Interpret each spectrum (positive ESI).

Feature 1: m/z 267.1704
{"masses": [55.0544, 56.0497, 58.0652, 72.0808, 74.0600, 84.0444, 98.9842, 120.0808, 137.0597, 166.0863, 179.0703, 221.1286, 249.1231, 250.1435, 267.1700], "heights": [2, 12, 4, 87, 66, 2, 10, 31, 100, 30, 16, 5, 4, 57, 75], "label": ["", "C3H6N+", "", "C4H10N+", "C3H8NO+", "", "", "C8H10N+", "C8H9O2+", "C9H12NO2+", "C10H11O3+ (loss of C4H12N2)", "C12H17N2O2+ (loss of C2H6O)", "", "C14H20NO3+ (loss of NH3)", "C14H23N2O3+ (precursor)"]}
Result: Composition C14H23N2O3+; not identified further. Likely class: Phenols. Retention 183 s.

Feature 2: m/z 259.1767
{"masses": [55.0544, 56.0497, 69.0699, 70.0649, 72.0808, 79.0543, 81.0698, 82.0649, 84.0808, 93.0699, 95.0855, 97.1011, 100.0756, 101.0595, 118.0866, 121.1010, 130.0864, 139.1120, 142.0974, 153.1385, 154.1226, 160.1080, 185.1174, 196.1693, 199.1437, 200.1280, 203.1276, 259.1754], "heights": [20, 5, 19, 5, 37, 6, 8, 8, 27, 16, 5, 11, 23, 12, 5, 23, 12, 27, 8, 5, 53, 51, 5, 6, 6, 66, 37, 100], "label": ["C4H7+", "C3H6N+", "C5H9+", "C4H8N+", "C4H10N+", "C6H7+", "C6H9+", "C5H8N+", "C5H10N+", "C7H9+", "C7H11+", "C7H13+", "C5H10NO+", "C5H9O2+", "C5H12NO2+", "C9H13+", "C6H12NO2+", "C9H15O+", "C6H12N3O+", "C9H17N2+", "C9H16NO+", "C6H14N3O2+ (loss of C5H9NO)", "", "", "C10H19N2O2+ (loss of CH4N2O)", "C10H18NO3+ (loss of CH5N3)", "", "C11H23N4O3+ (precursor)"]}
Result: Likely formula C11H22N4O3 ([M+H]+, ion C11H23N4O3+). Likely class: Carboxylic acids and derivatives. Retention 184 s.
Candidates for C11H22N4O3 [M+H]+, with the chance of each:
- CC(C)C(NC(=O)CCCCNC(=N)N)C(=O)O (in silico) 18%
- 5-[5-(diaminomethylideneamino)pentanoylamino]pentanoic acid, NC(N)=NCCCCC(=O)NCCCCC(=O)O 4%
- something else 78%

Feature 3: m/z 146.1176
{"masses": [72.0807, 86.0964, 100.1120, 118.0652, 146.1176], "heights": [2, 100, 4, 14, 3], "label": ["", "C5H12N+ (loss of C2H4O2)", "C6H14N+ (loss of CH2O2)", "", "C7H16NO2+ (precursor)"]}
Result: Composition C7H16NO2+; not identified further. Likely class: Carboxylic acids and derivatives. Retention 186 s.

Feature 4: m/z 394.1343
{"masses": [60.0445, 68.0494, 79.0541, 84.0443, 84.0808, 85.0280, 96.0444, 98.0598, 106.0652, 122.0600, 126.0550, 132.0445, 134.0599, 136.0392, 138.0549, 150.0548, 151.0390, 168.0655, 178.0499, 179.0339, 182.0448, 196.0605, 238.0708, 256.0814, 298.0929, 316.1024, 358.1122, 376.1234], "heights": [34, 19, 19, 20, 23, 31, 21, 15, 27, 48, 18, 23, 29, 44, 18, 73, 58, 18, 81, 100, 53, 74, 66, 26, 37, 74, 76, 65], "label": ["C2H6NO+", "C4H6N+", "C6H7+", "C4H6NO+", "C5H10N+", "C4H5O2+", "C5H6NO+", "C5H8NO+", "C7H8N+", "C7H8NO+", "C6H8NO2+", "C8H6NO+", "C8H8NO+", "C7H6NO2+", "C7H8NO2+", "C8H8NO2+", "C8H7O3+", "C8H10NO3+", "C9H8NO3+", "C9H7O4+", "C8H8NO4+", "C9H10NO4+", "", "C11H14NO6+", "C13H16NO7+ (loss of C2H8O4)", "C13H18NO8+ (loss of C2H6O3)", "C15H20NO9+ (loss of 2 H2O)", "C15H22NO10+ (loss of H2O)"]}
Result: Composition C15H24NO11+; not identified further. Retention 190 s.

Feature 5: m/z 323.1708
{"masses": [58.0652, 60.0558, 70.0652, 70.9323, 84.0807, 91.0543, 111.0432, 127.0865, 141.0658, 150.0550, 232.1083, 260.1023, 278.1131], "heights": [7, 28, 10, 4, 12, 4, 4, 13, 15, 6, 7, 18, 100], "label": ["C3H8N+", "", "C4H8N+", "", "C5H10N+", "C7H7+", "C6H7O2+", "C6H11N2O+", "C6H9N2O2+", "C8H8NO2+", "C12H14N3O2+ (loss of C3H9NO2)", "C13H14N3O3+ (loss of C2H9NO)", "C13H16N3O4+ (loss of C2H7N)"]}
Result: Composition C15H23N4O4+; not identified further. Retention 190 s.

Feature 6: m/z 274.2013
{"masses": [55.0544, 70.0651, 72.0806, 79.0540, 81.0698, 84.0445, 84.0804, 86.0962, 93.0697, 95.0490, 107.0490, 107.0853, 115.0864, 121.0275, 121.0646, 126.0219, 129.1019, 132.1020, 143.0815, 149.0596, 194.1902, 196.1700, 197.0441, 201.1493, 220.1694, 238.1788, 256.1904, 274.2009], "heights": [4, 12, 10, 3, 3, 4, 3, 13, 7, 3, 4, 3, 13, 4, 14, 8, 4, 6, 9, 11, 7, 19, 4, 3, 8, 6, 30, 100], "label": ["C4H7+", "C4H8N+", "C4H10N+", "C6H7+", "C6H9+", "C4H6NO+", "C5H10N+", "C5H12N+", "C7H9+", "C6H7O+", "C7H7O+", "C8H11+", "", "C7H5O2+", "C8H9O+", "", "", "C6H14NO2+", "", "C9H9O2+", "C13H24N+ (loss of CH4O4)", "C12H22NO+ (loss of C2H6O3)", "", "C11H21O3+ (loss of C3H7NO)", "C14H22NO+ (loss of 3 H2O)", "", "C14H26NO3+ (loss of H2O)", "C14H28NO4+ (precursor)"]}
Result: Likely formula C14H27NO4 ([M+H]+, ion C14H28NO4+). Retention 192 s.
Candidates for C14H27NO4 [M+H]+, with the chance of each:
- CC1NC(CCCCCC(O)CC(=O)O)CCC1O (in silico) 17%
- something else 83%

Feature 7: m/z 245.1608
{"masses": [69.0698, 70.0651, 86.0712, 86.0964, 114.0662, 120.0810, 132.1017, 182.1288, 192.2112, 245.1604], "heights": [3, 9, 4, 12, 100, 4, 5, 3, 2, 28], "label": ["", "C4H8N+", "C3H8N3+", "C5H12N+", "C4H8N3O+", "C8H10N+", "C6H14NO2+", "", "", "C10H21N4O3+ (precursor)"]}
Result: Likely formula C10H20N4O3 ([M+H]+, ion C10H21N4O3+). Likely class: Carboxylic acids and derivatives. Retention 192 s.
Candidates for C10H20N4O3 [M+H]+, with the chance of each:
- CCC(C)C(NC(=O)CN(C)C(=N)N)C(=O)O 11%
- CC(C)CC(NC(=O)CN(C)C(=N)N)C(=O)O 10%
- something else 79%

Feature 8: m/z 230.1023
{"masses": [70.0651, 71.0684, 86.0963, 87.0439, 87.0996, 116.0705, 117.0740, 184.0966, 212.0916, 230.1014], "heights": [38, 6, 68, 3, 16, 100, 26, 13, 12, 2], "label": ["C4H8N+", "", "C5H12N+", "", "", "C5H10NO2+", "", "C9H14NO3+ (loss of CH2O2)", "C10H14NO4+ (loss of H2O)", "C10H16NO5+ (precursor)"]}
Result: Likely formula C10H15NO5 ([M+H]+, ion C10H16NO5+). Likely class: Carboxylic acids and derivatives. Retention 192 s.
Candidates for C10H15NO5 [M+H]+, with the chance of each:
- 1-(4-carboxybutanoyl)pyrrolidine-2-carboxylic acid, O=C(O)CCCC(=O)N1CCCC1C(=O)O 16%
- CC(CC(=O)O)C(=O)N1CCCC1C(=O)O 16%
- 1-[(3R)-3-carboxybutanoyl]pyrrolidine-2-carboxylic acid, CC(CC(=O)N1CCCC1C(=O)O)C(=O)O 16%
- something else 52%

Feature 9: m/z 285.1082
{"masses": [68.0495, 70.0652, 80.0494, 82.0651, 84.0807, 106.0648, 114.0661, 130.0857, 134.0964, 151.1234, 178.0859, 197.1286, 239.1024, 240.0336, 285.1077], "heights": [3, 5, 4, 6, 39, 2, 3, 6, 100, 2, 7, 35, 5, 2, 3], "label": ["", "C4H8N+", "", "C5H8N+", "C5H10N+", "", "", "C6H12NO2+", "C9H12N+", "", "C10H12NO2+", "C10H17N2O2+ (loss of C2O4)", "C11H15N2O4+ (loss of CH2O2)", "", "C12H17N2O6+ (precursor)"]}
Result: Level 4: C12H16N2O6 | [M+H]+. Retention 194 s.

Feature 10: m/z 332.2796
{"masses": [55.0544, 67.0542, 69.0699, 70.0651, 72.0807, 79.0543, 81.0700, 84.0442, 84.0808, 85.0840, 86.0964, 93.0699, 95.0854, 97.0647, 97.1012, 102.0550, 121.1011, 130.0862, 139.1117, 149.0959, 173.0920, 199.1799, 203.1276, 219.1347, 227.1753, 259.1903, 269.1938, 315.2524], "heights": [6, 5, 22, 7, 7, 6, 15, 6, 29, 5, 100, 10, 5, 7, 10, 5, 28, 6, 34, 6, 6, 18, 46, 5, 10, 40, 6, 5], "label": ["C4H7+", "C5H7+", "C5H9+", "", "", "C6H7+", "C6H9+", "", "", "", "", "C7H9+", "C7H11+", "C6H9O+", "C7H13+", "", "C9H13+", "", "C9H15O+", "C10H13O+", "", "", "C10H19O4+", "", "", "C14H27O4+ (loss of C4H11N)", "", "C18H35O4+ (loss of NH3)"]}
Result: Composition C18H38NO4+; not identified further. Likely class: Fatty Acyls. Retention 195 s.

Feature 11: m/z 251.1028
{"masses": [53.0137, 54.0704, 79.0540, 93.0694, 106.0649, 132.0809, 133.0763, 147.0809, 147.0918, 163.0864, 175.0874, 177.1025, 189.0661, 203.0813, 205.0969, 207.0766, 221.0915, 233.0918, 251.1027], "heights": [3, 3, 4, 3, 5, 4, 15, 3, 8, 24, 5, 6, 16, 8, 10, 53, 4, 48, 100], "label": ["C2HN2+", "", "C6H7+", "C7H9+", "C7H8N+", "C9H10N+", "C8H9N2+", "C10H11O+", "C9H11N2+", "C9H11N2O+ (loss of C3H4O3)", "C10H11N2O+ (loss of C2H4O3)", "C10H13N2O+ (loss of C2H2O3)", "C10H9N2O2+ (loss of C2H6O2)", "C11H11N2O2+ (loss of CH4O2)", "C11H13N2O2+ (loss of CH2O2)", "C10H11N2O3+ (loss of C2H4O)", "C11H13N2O3+ (loss of CH2O)", "C12H13N2O3+ (loss of H2O)", "C12H15N2O4+ (precursor)"]}
Result: Composition C12H15N2O4+; not identified further. Retention 195 s.

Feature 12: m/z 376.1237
{"masses": [60.0445, 70.0650, 79.0542, 86.0963, 95.0490, 105.0334, 106.0649, 107.0491, 122.0600, 123.0441, 132.0444, 133.0283, 134.0361, 134.0601, 136.0397, 138.0548, 150.0547, 151.0389, 178.0497, 179.0339, 182.0446, 196.0605, 220.0603, 238.0711, 256.0810, 316.1017, 358.1127, 376.1219], "heights": [22, 12, 16, 12, 10, 9, 14, 12, 19, 14, 11, 9, 12, 14, 17, 9, 41, 61, 36, 100, 18, 31, 10, 25, 11, 10, 17, 19], "label": ["C2H6NO+", "C4H8N+", "C6H7+", "C5H12N+", "C6H7O+", "C7H5O+", "C7H8N+", "C7H7O+", "C7H8NO+", "C7H7O2+", "C8H6NO+", "C8H5O2+", "C8H6O2+•", "C8H8NO+", "C7H6NO2+", "C7H8NO2+", "C8H8NO2+", "C8H7O3+", "C9H8NO3+", "C9H7O4+", "C8H8NO4+", "C9H10NO4+", "", "C11H12NO5+", "C11H14NO6+", "C13H18NO8+ (loss of C2H4O2)", "C15H20NO9+ (loss of H2O)", "C15H22NO10+ (precursor)"]}
Result: Composition C15H22NO10+; not identified further. Retention 197 s.

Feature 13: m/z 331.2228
{"masses": [67.0542, 70.0652, 72.0807, 84.0807, 86.0964, 130.0863, 267.2068, 268.1900, 331.2224], "heights": [2, 3, 2, 100, 2, 37, 2, 15, 59], "label": ["C5H7+", "C4H8N+", "C4H10N+", "C5H10N+", "C5H12N+", "C6H12NO2+", "", "C15H26NO3+ (loss of CH5NO2)", "C16H31N2O5+ (precursor)"]}
Result: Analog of Lys-C8:0 (CCCCCCCC(=O)NC(CCCCN)C(=O)O); mass difference +58.0055, +C2H2O2. Likely C16H30N2O5, observed as [M+H]+. The scaffold is a hypothesis. Retention 197 s.

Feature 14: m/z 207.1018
{"masses": [55.0545, 67.0543, 79.0541, 81.0335, 91.0597, 93.0698, 95.0492, 105.0699, 107.0489, 117.0701, 119.0856, 120.0807, 121.0650, 123.0439, 128.0621, 129.0699, 133.1012, 143.0854, 145.0649, 147.0804, 153.0692, 161.0962, 162.0548, 165.0544, 165.0910, 171.0807, 189.0910, 207.1010], "heights": [4, 18, 9, 3, 4, 5, 6, 49, 4, 12, 76, 3, 3, 4, 12, 28, 11, 24, 4, 100, 4, 16, 25, 4, 11, 5, 16, 32], "label": ["", "C5H7+", "C6H7+", "", "", "C7H9+", "C6H7O+", "C8H9+", "", "C9H9+ (loss of C3H6O3)", "C9H11+ (loss of C3H4O3)", "", "", "", "C10H8+•", "C10H9+ (loss of C2H6O3)", "C10H13+ (loss of C2H2O3)", "C11H11+ (loss of CH2O2 + H2O)", "", "C10H11O+ (loss of C2H4O2)", "C12H9+ (loss of 3 H2O)", "C11H13O+ (loss of CH2O2)", "", "", "C10H13O2+ (loss of C2H2O)", "C12H11O+ (loss of 2 H2O)", "C12H13O2+ (loss of H2O)", "C12H15O3+ (precursor)"]}
Result: Composition C12H15O3+; not identified further. Retention 198 s.

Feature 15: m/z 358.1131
{"masses": [60.0445, 79.0542, 84.0443, 94.0650, 95.0491, 96.0443, 105.0334, 106.0651, 107.0491, 122.0600, 123.0440, 132.0443, 133.0286, 134.0363, 134.0599, 136.0393, 138.0552, 150.0549, 151.0389, 160.0389, 161.0233, 178.0499, 179.0338, 182.0448, 196.0604, 220.0611, 238.0707, 358.1125], "heights": [14, 15, 6, 6, 11, 7, 8, 13, 12, 21, 11, 11, 6, 12, 14, 17, 6, 30, 65, 6, 5, 31, 100, 16, 21, 8, 22, 13], "label": ["C2H6NO+", "C6H7+", "C4H6NO+", "C6H8N+", "C6H7O+", "C5H6NO+", "C7H5O+", "C7H8N+", "C7H7O+", "C7H8NO+", "C7H7O2+", "C8H6NO+", "C8H5O2+", "C8H6O2+•", "C8H8NO+", "C7H6NO2+", "C7H8NO2+", "C8H8NO2+", "C8H7O3+", "C9H6NO2+", "C9H5O3+", "C9H8NO3+", "C9H7O4+", "C8H8NO4+", "C9H10NO4+", "C11H10NO4+", "C11H12NO5+", "C15H20NO9+ (precursor)"]}
Result: Composition C15H20NO9+; not identified further. Likely class: Carboxylic acids and derivatives. Retention 199 s.

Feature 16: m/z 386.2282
{"masses": [55.0544, 70.0650, 82.0523, 83.0603, 84.0807, 93.0449, 95.0602, 110.0712, 111.0553, 112.0868, 156.0766, 340.2226, 386.2281], "heights": [2, 7, 3, 14, 3, 6, 14, 100, 2, 7, 13, 20, 100], "label": ["", "", "", "C4H7N2+", "", "C5H5N2+", "C5H7N2+", "C5H8N3+", "", "C5H10N3+", "C6H10N3O2+", "C17H30N3O4+ (loss of CH2O2)", "C18H32N3O6+ (precursor)"]}
Result: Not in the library, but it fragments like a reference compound (CCCCCC(C)NC(Cc1cnc[nH]1)C(=O)O) offset by +132.0423 = +C5H8O4. So [M+H]+ of C18H31N3O6. The scaffold is a hypothesis. Retention 199 s.

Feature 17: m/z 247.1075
{"masses": [72.0807, 74.0236, 86.0966, 118.0650, 129.0698, 130.0648, 131.0735, 132.0808, 134.0804, 144.0808, 146.0597, 155.0914, 156.0808, 158.0599, 160.0759, 168.0805, 170.0598, 172.8557, 174.0917, 183.0932, 184.0759, 188.0704, 201.1017, 202.0851, 212.0711, 229.0977, 230.0812, 247.1078], "heights": [4, 7, 7, 5, 15, 13, 3, 11, 3, 18, 12, 3, 100, 4, 6, 6, 11, 3, 22, 4, 12, 11, 3, 6, 4, 10, 19, 30], "label": ["", "C2H4NO2+", "", "C8H8N+", "C10H9+", "C9H8N+", "", "C9H10N+", "", "C10H10N+", "C9H8NO+", "", "C11H10N+ (loss of C2H5NO3)", "", "C10H10NO+ (loss of C3H5NO2)", "C12H10N+ (loss of CH5NO3)", "C11H8NO+ (loss of C2H7NO2)", "", "C11H12NO+ (loss of C2H3NO2)", "", "C12H10NO+ (loss of CH5NO2)", "C11H10NO2+ (loss of C2H5NO)", "", "", "C13H10NO2+ (loss of H2O + NH3)", "C13H13N2O2+ (loss of H2O)", "C13H12NO3+ (loss of NH3)", "C13H15N2O3+ (precursor)"]}
Result: Likely formula C13H14N2O3 ([M+H]+, ion C13H15N2O3+). Retention 200 s.
Candidates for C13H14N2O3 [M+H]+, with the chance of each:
- O=C(O)C1Cc2c([nH]c3ccccc23)C(CO)N1 43%
- 2-amino-5-(1H-indol-3-yl)-4-oxopentanoic acid, NC(CC(=O)Cc1c[nH]c2ccccc12)C(=O)O 4%
- something else 53%

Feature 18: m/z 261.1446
{"masses": [56.0498, 69.0700, 72.0807, 84.0444, 85.0283, 86.0964, 95.0236, 102.0550, 102.9767, 118.0652, 130.0501, 130.0652, 132.1019, 142.0498, 142.0645, 145.0761, 146.0592, 170.0600, 170.1167, 184.1335, 188.0707, 198.1119, 244.1169, 261.1458], "heights": [3, 6, 3, 71, 6, 100, 2, 3, 2, 3, 13, 4, 54, 3, 4, 4, 3, 18, 3, 2, 26, 11, 12, 22], "label": ["C3H6N+", "", "", "C4H6NO+", "", "C5H12N+", "", "C4H8NO2+", "", "", "C5H8NO3+", "", "C6H14NO2+", "C6H8NO3+", "", "", "", "", "C9H16NO2+ (loss of C2H5NO3)", "", "", "C10H16NO3+ (loss of CH5NO2)", "C11H18NO5+ (loss of NH3)", "C11H21N2O5+ (precursor)"]}
Result: [M+H]+ of C11H20N2O5. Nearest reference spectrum gamma-Glutamylleucine, CC(C)CC(N=C(O)CCC(N)C(=O)O)C(=O)O; the fit is partial, so an isomer is as likely. (Organic acids and derivatives > Carboxylic acids and derivatives). Retention 202 s.

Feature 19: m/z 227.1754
{"masses": [55.0545, 67.0543, 69.0700, 71.0491, 79.0541, 83.0855, 85.0647, 86.0963, 93.0698, 96.0808, 100.1120, 107.0854, 111.0440, 114.0911, 125.0820, 131.0856, 138.0189, 145.1012, 149.0959, 163.1117, 167.1066, 181.1457, 191.1062, 209.1169, 209.1648, 210.0399, 210.0756, 227.1753], "heights": [12, 3, 3, 3, 4, 7, 11, 9, 3, 3, 100, 3, 2, 2, 4, 6, 3, 3, 7, 2, 5, 11, 6, 6, 20, 4, 6, 44], "label": ["C4H7+", "", "", "", "C6H7+", "C6H11+", "C5H9O+", "C5H12N+", "", "", "C6H14N+", "", "", "", "", "C10H11+ (loss of C2H12N2O2)", "", "", "C10H13O+ (loss of C2H10N2O)", "", "C10H15O2+ (loss of C2H8N2)", "", "", "", "C12H21N2O+ (loss of H2O)", "", "", "C12H23N2O2+ (precursor)"]}
Result: Composition C12H23N2O2+; not identified further. Retention 203 s.

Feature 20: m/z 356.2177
{"masses": [70.0651, 81.0698, 83.0603, 84.0806, 93.0445, 95.0604, 110.0713, 112.0865, 114.0663, 156.0769, 310.2120, 356.2177], "heights": [3, 4, 9, 2, 5, 14, 100, 3, 4, 18, 15, 88], "label": ["", "C6H9+", "C4H7N2+", "", "C5H5N2+", "C5H7N2+", "C5H8N3+", "", "", "C6H10N3O2+", "C16H28N3O3+ (loss of CH2O2)", "C17H30N3O5+ (precursor)"]}
Result: Likely formula C17H29N3O5 ([M+H]+, ion C17H30N3O5+). Likely class: Carboxylic acids and derivatives. Retention 203 s.

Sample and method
Source: Mus musculus
Mass spectrometer: Q Exactive
Study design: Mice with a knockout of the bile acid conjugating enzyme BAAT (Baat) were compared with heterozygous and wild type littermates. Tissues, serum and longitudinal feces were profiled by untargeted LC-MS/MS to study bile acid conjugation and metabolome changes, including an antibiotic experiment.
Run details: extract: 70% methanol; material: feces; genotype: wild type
Dataset: BAAT knockout mouse metabolome
MassIVE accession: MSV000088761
